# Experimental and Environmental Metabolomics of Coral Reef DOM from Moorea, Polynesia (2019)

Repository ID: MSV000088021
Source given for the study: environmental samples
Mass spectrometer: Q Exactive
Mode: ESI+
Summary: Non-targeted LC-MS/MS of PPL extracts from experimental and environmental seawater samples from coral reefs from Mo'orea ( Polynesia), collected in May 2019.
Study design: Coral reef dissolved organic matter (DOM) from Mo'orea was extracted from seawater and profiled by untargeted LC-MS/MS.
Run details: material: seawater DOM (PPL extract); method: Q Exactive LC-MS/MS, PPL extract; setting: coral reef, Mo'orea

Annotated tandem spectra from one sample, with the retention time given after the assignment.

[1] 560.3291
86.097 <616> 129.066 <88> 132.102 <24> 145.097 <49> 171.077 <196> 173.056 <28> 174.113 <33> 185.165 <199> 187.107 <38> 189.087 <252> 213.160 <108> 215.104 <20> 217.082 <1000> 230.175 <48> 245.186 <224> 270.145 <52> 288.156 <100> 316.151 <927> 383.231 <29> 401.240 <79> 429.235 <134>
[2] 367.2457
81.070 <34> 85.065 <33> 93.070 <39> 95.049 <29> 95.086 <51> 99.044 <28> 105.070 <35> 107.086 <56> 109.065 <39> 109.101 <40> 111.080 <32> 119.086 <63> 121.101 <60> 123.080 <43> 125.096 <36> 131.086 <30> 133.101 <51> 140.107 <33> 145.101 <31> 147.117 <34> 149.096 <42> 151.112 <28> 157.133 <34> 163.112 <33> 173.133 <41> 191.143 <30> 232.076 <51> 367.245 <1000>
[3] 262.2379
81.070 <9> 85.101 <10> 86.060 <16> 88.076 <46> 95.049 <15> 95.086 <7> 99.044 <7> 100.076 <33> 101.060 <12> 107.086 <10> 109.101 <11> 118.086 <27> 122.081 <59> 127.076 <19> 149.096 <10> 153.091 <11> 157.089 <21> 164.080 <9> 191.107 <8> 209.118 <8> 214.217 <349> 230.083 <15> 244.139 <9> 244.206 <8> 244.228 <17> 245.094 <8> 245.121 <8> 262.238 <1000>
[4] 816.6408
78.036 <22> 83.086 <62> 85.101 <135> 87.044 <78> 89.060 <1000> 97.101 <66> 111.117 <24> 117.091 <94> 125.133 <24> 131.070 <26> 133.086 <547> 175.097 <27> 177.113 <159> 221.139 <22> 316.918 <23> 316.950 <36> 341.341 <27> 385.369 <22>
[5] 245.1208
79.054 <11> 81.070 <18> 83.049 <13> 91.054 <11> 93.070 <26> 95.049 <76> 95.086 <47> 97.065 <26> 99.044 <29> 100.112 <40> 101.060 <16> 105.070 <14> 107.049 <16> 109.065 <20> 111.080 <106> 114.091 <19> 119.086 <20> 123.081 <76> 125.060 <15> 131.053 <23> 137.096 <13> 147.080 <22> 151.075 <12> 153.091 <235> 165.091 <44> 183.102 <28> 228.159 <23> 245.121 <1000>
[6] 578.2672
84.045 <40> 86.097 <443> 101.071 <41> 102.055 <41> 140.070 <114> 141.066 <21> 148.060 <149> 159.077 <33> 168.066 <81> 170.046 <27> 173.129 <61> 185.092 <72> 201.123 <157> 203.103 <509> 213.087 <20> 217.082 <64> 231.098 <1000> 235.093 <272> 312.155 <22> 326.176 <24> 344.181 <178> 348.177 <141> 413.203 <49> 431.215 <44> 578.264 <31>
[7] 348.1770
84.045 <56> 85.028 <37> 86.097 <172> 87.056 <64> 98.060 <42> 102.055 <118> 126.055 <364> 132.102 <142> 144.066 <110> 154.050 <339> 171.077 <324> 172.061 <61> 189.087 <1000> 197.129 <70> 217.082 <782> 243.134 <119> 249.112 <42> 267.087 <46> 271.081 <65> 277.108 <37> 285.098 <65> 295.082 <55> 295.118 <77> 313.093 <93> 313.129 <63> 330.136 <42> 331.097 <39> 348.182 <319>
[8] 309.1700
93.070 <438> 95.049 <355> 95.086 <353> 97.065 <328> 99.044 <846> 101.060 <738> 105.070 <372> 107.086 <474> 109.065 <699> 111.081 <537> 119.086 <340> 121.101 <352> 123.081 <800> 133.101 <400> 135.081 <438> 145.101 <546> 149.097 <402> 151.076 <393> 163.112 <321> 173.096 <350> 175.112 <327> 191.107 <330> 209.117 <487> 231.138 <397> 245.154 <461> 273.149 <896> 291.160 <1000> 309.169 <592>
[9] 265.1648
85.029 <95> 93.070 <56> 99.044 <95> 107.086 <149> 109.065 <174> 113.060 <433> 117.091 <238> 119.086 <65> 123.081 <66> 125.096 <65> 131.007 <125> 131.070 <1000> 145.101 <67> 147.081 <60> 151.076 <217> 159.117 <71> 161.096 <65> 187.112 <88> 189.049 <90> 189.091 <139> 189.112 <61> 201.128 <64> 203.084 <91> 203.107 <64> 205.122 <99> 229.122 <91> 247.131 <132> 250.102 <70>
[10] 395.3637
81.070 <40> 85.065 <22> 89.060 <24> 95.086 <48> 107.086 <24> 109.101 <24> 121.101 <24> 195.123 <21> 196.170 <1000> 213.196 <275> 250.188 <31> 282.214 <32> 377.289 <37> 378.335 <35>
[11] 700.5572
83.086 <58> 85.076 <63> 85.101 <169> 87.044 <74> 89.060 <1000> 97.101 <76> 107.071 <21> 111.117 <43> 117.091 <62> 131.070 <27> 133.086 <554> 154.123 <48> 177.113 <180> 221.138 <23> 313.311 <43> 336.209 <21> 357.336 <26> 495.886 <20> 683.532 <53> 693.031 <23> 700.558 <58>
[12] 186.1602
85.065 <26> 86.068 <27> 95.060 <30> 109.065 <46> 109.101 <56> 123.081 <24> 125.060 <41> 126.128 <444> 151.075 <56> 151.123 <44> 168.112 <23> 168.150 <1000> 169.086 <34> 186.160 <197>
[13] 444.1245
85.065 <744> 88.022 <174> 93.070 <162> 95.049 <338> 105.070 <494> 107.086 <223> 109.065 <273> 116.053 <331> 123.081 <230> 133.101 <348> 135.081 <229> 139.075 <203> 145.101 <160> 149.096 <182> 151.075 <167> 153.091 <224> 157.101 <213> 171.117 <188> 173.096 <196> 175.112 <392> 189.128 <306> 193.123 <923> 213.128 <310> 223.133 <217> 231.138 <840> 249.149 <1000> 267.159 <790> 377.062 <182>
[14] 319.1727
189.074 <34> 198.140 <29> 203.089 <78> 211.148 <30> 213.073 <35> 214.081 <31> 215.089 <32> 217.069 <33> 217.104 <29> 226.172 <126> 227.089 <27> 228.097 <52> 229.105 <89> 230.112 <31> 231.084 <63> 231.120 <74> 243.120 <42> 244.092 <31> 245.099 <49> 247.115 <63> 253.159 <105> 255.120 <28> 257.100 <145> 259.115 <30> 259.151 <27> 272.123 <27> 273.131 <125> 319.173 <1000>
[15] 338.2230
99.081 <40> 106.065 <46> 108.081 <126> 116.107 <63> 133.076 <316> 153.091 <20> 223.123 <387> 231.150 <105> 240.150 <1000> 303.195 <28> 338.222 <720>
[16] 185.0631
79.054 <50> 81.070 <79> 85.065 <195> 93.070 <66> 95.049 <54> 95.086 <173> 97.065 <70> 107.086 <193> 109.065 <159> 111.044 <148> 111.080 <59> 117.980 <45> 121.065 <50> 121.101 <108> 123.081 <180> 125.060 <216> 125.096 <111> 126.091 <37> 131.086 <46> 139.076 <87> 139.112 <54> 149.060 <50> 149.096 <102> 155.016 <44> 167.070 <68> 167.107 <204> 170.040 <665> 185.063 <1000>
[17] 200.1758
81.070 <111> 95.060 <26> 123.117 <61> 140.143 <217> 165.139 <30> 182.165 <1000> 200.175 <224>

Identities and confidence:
1 (560.3291): Likely formula C25H45N5O9 ([M+H]+, ion C25H46N5O9+). Likely class: Carboxylic acids and derivatives. Retention 4.7 min.
Peak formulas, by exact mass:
  429.235 C19H33N4O7+ loss of C6H13NO2
  401.240 C18H33N4O6+ loss of C7H13NO3
  316.151 C13H22N3O6+
  288.156 C12H22N3O5+
  270.145 C12H20N3O4+
  245.186 C12H25N2O3+
  230.175 C12H24NO3+
  217.082 C8H13N2O5+
  213.160 C11H21N2O2+
  189.087 C7H13N2O4+
  185.165 C10H21N2O+
  171.077 C7H11N2O3+
  145.097 C6H13N2O2+
  129.066 C5H9N2O2+
  86.097 C5H12N+
2 (367.2457): Ion formula C19H36NaO5+; adduct and structure open. Another ion of the same compound would help confirm this. Estimated probability 0.95. Retention 9.7 min.
Peak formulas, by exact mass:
  367.245 C19H36NaO5+ (precursor)
  191.143 C13H19O+ loss of C6H17NaO4
  173.133 C13H17+ loss of C6H19NaO5
  163.112 C11H15O+
  151.112 C10H15O+
  149.096 C10H13O+
  147.117 C11H15+
  145.101 C11H13+
  133.101 C10H13+
  131.086 C10H11+
  125.096 C8H13O+
  121.101 C9H13+
  119.086 C9H11+
  111.080 C7H11O+
  109.101 C8H13+
  109.065 C7H9O+
  107.086 C8H11+
  105.070 C8H9+
  99.044 C5H7O2+
  95.086 C7H11+
  95.049 C6H7O+
  93.070 C7H9+
  85.065 C5H9O+
  81.070 C6H9+
3 (262.2379): Ion formula C14H32NO3+; adduct and structure open. Retention 7.3 min.
Peak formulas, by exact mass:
  262.238 C14H32NO3+ (precursor)
  244.228 C14H30NO2+ loss of H2O
  214.217 C13H28NO+ loss of CH4O2
  127.076 C7H11O2+ loss of C7H21NO
  122.081 C4H12NO3+ loss of C10H20
  118.086 C5H12NO2+ loss of C9H20O
  100.076 C5H10NO+ loss of C9H22O2
  95.049 C6H7O+ loss of C8H25NO2
  88.076 C4H10NO+ loss of C10H22O2
  86.060 C4H8NO+ loss of C10H24O2
4 (816.6408): Likely formula C42H86O13 ([M+NH4]+, ion C42H90NO13+). Likely class: Organooxygen compounds. Retention 12.7 min.
Peak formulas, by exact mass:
  177.113 C8H17O4+
  133.086 C6H13O3+
  117.091 C6H13O2+
  97.101 C7H13+
  89.060 C4H9O2+
  87.044 C4H7O2+
  85.101 C6H13+
  83.086 C6H11+
Candidates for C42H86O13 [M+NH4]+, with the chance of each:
  CCCCCCCCCCCCCCCCCCOCCOCCOCCOCCOCCOCCOCCOCCOCCOCCOCCOCCO, p=30%
  other, p=70%
5 (245.1208): The ion is best explained as C12H21O3S+. Retention 2.1 min.
Peak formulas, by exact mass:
  245.121 C12H21O3S+ (precursor)
  183.102 C10H15O3+ loss of C2H6S
  165.091 C10H13O2+ loss of C2H8OS
  153.091 C9H13O2+ loss of C3H8OS
  151.075 C9H11O2+ loss of C3H10OS
  147.080 C10H11O+ loss of C2H10O2S
  137.096 C9H13O+ loss of C3H8O2S
  131.053 C6H11OS+ loss of C6H10O2
  125.060 C7H9O2+ loss of C5H12OS
  119.086 C9H11+ loss of C3H10O3S
  111.080 C7H11O+ loss of C5H10O2S
  109.065 C7H9O+ loss of C5H12O2S
  107.049 C7H7O+ loss of C5H14O2S
  105.070 C8H9+ loss of C4H12O3S
  101.060 C5H9O2+ loss of C7H12OS
  99.044 C5H7O2+ loss of C7H14OS
  97.065 C6H9O+ loss of C6H12O2S
  95.086 C7H11+ loss of C5H10O3S
  95.049 C6H7O+ loss of C6H14O2S
  93.070 C7H9+ loss of C5H12O3S
  91.054 C7H7+ loss of C5H14O3S
  83.049 C5H7O+ loss of C7H14O2S
  81.070 C6H9+ loss of C6H12O3S
  79.054 C6H7+ loss of C6H14O3S
6 (578.2672): Likely formula C23H39N5O12 ([M+H]+, ion C23H40N5O12+). Likely class: Carboxylic acids and derivatives. Retention 2.4 min.
Peak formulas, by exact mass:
  578.264 C23H40N5O12+ (precursor)
  348.177 C14H26N3O7+
  344.181 C15H26N3O6+
  235.093 C8H15N2O6+
  231.098 C9H15N2O5+
  217.082 C8H13N2O5+
  203.103 C8H15N2O4+
  201.123 C9H17N2O3+
  185.092 C8H13N2O3+
  173.129 C8H17N2O2+
  168.066 C8H10NO3+
  148.060 C5H10NO4+
  140.070 C7H10NO2+
  102.055 C4H8NO2+
  101.071 C4H9N2O+
  86.097 C5H12N+
  84.045 C4H6NO+
7 (348.1770): Likely formula C14H25N3O7 ([M+H]+, ion C14H26N3O7+). Retention 2.4 min.
Peak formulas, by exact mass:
  243.134 C11H19N2O4+ loss of C3H7NO3
  217.082 C8H13N2O5+ loss of C6H13NO2
  197.129 C10H17N2O2+ loss of C4H9NO5
  189.087 C7H13N2O4+ loss of C7H13NO3
  172.061 C7H10NO4+ loss of C7H16N2O3
  171.077 C7H11N2O3+ loss of C7H15NO4
  154.050 C7H8NO3+ loss of C7H18N2O4
  144.066 C6H10NO3+
  132.102 C6H14NO2+
  126.055 C6H8NO2+
  102.055 C4H8NO2+
  98.060 C5H8NO+
  87.056 C3H7N2O+
  86.097 C5H12N+
  84.045 C4H6NO+
8 (309.1700): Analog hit: Dihydroartemisinin | CC1CCC2C(C)C(O)OC3OC4(C)CCC1C32OO4 | [M+H-H2O]+ | delta +42.0106 | +C2H2O. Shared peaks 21, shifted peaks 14. That gives C17H25O5+. The link is tentative. Retention 6.6 min.
Peak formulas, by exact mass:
  309.169 C17H25O5+ (precursor)
  291.160 C17H23O4+ loss of H2O
  273.149 C17H21O3+ loss of 2 H2O
  245.154 C16H21O2+ loss of CH2O2 + H2O
  231.138 C15H19O2+ loss of C2H6O3
  191.107 C12H15O2+ loss of C5H10O3
  175.112 C12H15O+ loss of C5H10O4
  173.096 C12H13O+ loss of C5H12O4
  163.112 C11H15O+ loss of C6H10O4
  151.076 C9H11O2+ loss of C8H14O3
  149.097 C10H13O+ loss of C7H12O4
  145.101 C11H13+ loss of C6H12O5
  135.081 C9H11O+ loss of C8H14O4
  133.101 C10H13+ loss of C7H12O5
  121.101 C9H13+ loss of C8H12O5
  119.086 C9H11+ loss of C8H14O5
  111.081 C7H11O+ loss of C10H14O4
  109.065 C7H9O+
  107.086 C8H11+
  105.070 C8H9+
  97.065 C6H9O+
  95.086 C7H11+
  95.049 C6H7O+
  93.070 C7H9+
9 (265.1648): Likely formula C12H24O6 ([M+H]+, ion C12H25O6+). Retention 4.5 min.
Peak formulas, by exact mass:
  189.112 C9H17O4+ loss of C3H8O2
  161.096 C11H13O+ loss of CH12O5
  151.076 C9H11O2+ loss of C3H14O4
  147.081 C10H11O+ loss of C2H14O5
  145.101 C11H13+ loss of CH12O6
  131.070 C6H11O3+ loss of C6H14O3
  125.096 C8H13O+ loss of C4H12O5
  119.086 C9H11+ loss of C3H14O6
  117.091 C6H13O2+ loss of C6H12O4
  113.060 C6H9O2+ loss of C6H16O4
  109.065 C7H9O+ loss of C5H16O5
  107.086 C8H11+ loss of C4H14O6
  99.044 C5H7O2+ loss of C7H18O4
  93.070 C7H9+ loss of C5H16O6
  85.029 C4H5O2+ loss of C8H20O4
10 (395.3637): Tentative composition C24H47N2O2+. Estimated probability 0.82. Retention 10.8 min.
Peak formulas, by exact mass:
  213.196 C12H25N2O+ loss of C12H22O
  196.170 C12H22NO+ loss of C12H25NO
  95.086 C7H11+
11 (700.5572): Likely formula C36H74O11 ([M+NH4]+, ion C36H78NO11+). Likely class: Organooxygen compounds. Estimated probability 0.96. Retention 11.9 min.
Peak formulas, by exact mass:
  700.558 C36H78NO11+ (precursor)
  683.532 C36H75O11+ loss of NH3
  313.311 C20H41O2+
  177.113 C8H17O4+
  154.123 C9H16NO+
  133.086 C6H13O3+
  117.091 C6H13O2+
  111.117 C8H15+
  97.101 C7H13+
  89.060 C4H9O2+
  87.044 C4H7O2+
  85.101 C6H13+
  83.086 C6H11+
Candidates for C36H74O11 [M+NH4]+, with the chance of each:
  CCCCCCCCCCCCCCCCOCCOCCOCCOCCOCCOCCOCCOCCOCCOCCO, p=50%
  other, p=50%
12 (186.1602): Likely formula C9H19N3O ([M+H]+, ion C9H20N3O+). Estimated probability 0.87. Retention 4.3 min.
Peak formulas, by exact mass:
  186.160 C9H20N3O+ (precursor)
  168.150 C9H18N3+ loss of H2O
  151.123 C9H15N2+ loss of H2O + NH3
  126.128 C8H16N+ loss of CH4N2O
  109.101 C8H13+ loss of CH7N3O
13 (444.1245): C18H23FN3O7S+ fits the precursor and fragments; [M+H]+ of C18H22FN3O7S. Structure not assigned. Retention 7.8 min.
Peak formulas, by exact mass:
  267.159 C15H23O4+ loss of C3FN3O3S
  249.149 C15H21O3+ loss of C3H2FN3O4S
  231.138 C15H19O2+
  223.133 C13H19O3+
  193.123 C12H17O2+
  189.128 C13H17O+
  175.112 C12H15O+
  171.117 C13H15+
  157.101 C12H13+
  153.091 C9H13O2+
  151.075 C9H11O2+
  145.101 C11H13+
  139.075 C8H11O2+
  135.081 C9H11O+
  133.101 C10H13+
  116.053 C5H10NS+
  109.065 C7H9O+
  107.086 C8H11+
  105.070 C8H9+
  95.049 C6H7O+
  93.070 C7H9+
  88.022 C3H6NS+
  85.065 C5H9O+
14 (319.1727): Formula only (level 4): C19H26O2S, [M+H]+. Retention 9.1 min.
Peak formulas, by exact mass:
  319.173 C19H27O2S+ (precursor)
  273.131 C17H21OS+ loss of C2H6O
  272.123 C17H20OS+•
  259.151 C17H23S+ loss of C2H4O2
  259.115 C16H19OS+ loss of C3H8O
  257.100 C16H17OS+ loss of C3H10O
  255.120 C17H19S+ loss of C2H8O2
  253.159 C18H21O+ loss of CH6OS
  247.115 C15H19OS+ loss of C4H8O
  245.099 C15H17OS+ loss of C4H10O
  244.092 C15H16OS+•
  243.120 C16H19S+ loss of C3H8O2
  231.120 C15H19S+ loss of C4H8O2
  231.084 C14H15OS+ loss of C5H12O
  230.112 C15H18S+•
  229.105 C15H17S+ loss of C4H10O2
  228.097 C15H16S+•
  226.172 C17H22+•
  217.104 C14H17S+ loss of C5H10O2
  217.069 C13H13OS+ loss of C6H14O
  215.089 C14H15S+ loss of C5H12O2
  214.081 C14H14S+•
  211.148 C16H19+ loss of C3H8O2S
  203.089 C13H15S+ loss of C6H12O2
  198.140 C15H18+•
  189.074 C12H13S+ loss of C7H14O2
15 (338.2230): Likely formula C21H27N3O ([M+H]+, ion C21H28N3O+). Likely class: Benzene and substituted derivatives. Estimated probability 0.96. Retention 8.6 min.
Peak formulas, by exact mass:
  338.222 C21H28N3O+ (precursor)
  240.150 C15H18N3+ loss of C6H10O
  231.150 C14H19N2O+ loss of C7H9N
  223.123 C15H15N2+ loss of C6H13NO
  133.076 C8H9N2+
  116.107 C6H14NO+
  108.081 C7H10N+
  106.065 C7H8N+
Candidates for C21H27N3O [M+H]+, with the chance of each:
  CCCCCC(=O)NC(=Nc1ccc(C)cc1)Nc1ccc(C)cc1 (in silico), p=15%
  other, p=85%
16 (185.0631): Ion formula C9H13O2S+; adduct and structure open. Estimated probability 0.96. Retention 1.7 min.
Peak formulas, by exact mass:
  185.063 C9H13O2S+ (precursor)
  170.040 C8H10O2S+•
  155.016 C7H7O2S+ loss of C2H6
  149.060 C9H9O2+ loss of H4S
  139.076 C8H11O2+ loss of CH2S
  125.096 C8H13O+ loss of COS
  125.060 C7H9O2+ loss of C2H4S
  121.101 C9H13+ loss of O2S
  121.065 C8H9O+ loss of CH4OS
  111.080 C7H11O+ loss of C2H2OS
  111.044 C6H7O2+ loss of C3H6S
  109.065 C7H9O+ loss of C2H4OS
  107.086 C8H11+ loss of CH2O2S
  97.065 C6H9O+ loss of C3H4OS
  95.086 C7H11+ loss of C2H2O2S
  95.049 C6H7O+ loss of C3H6OS
  93.070 C7H9+ loss of C2H4O2S
  85.065 C5H9O+ loss of C4H4OS
  81.070 C6H9+ loss of C3H4O2S
  79.054 C6H7+ loss of C3H6O2S
17 (200.1758): Likely formula C10H21N3O ([M+H]+, ion C10H22N3O+). Retention 5.2 min.
Peak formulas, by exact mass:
  200.175 C10H22N3O+ (precursor)
  182.165 C10H20N3+ loss of H2O
  140.143 C9H18N+ loss of CH4N2O
  123.117 C9H15+ loss of CH7N3O
  81.070 C6H9+ loss of C4H13N3O
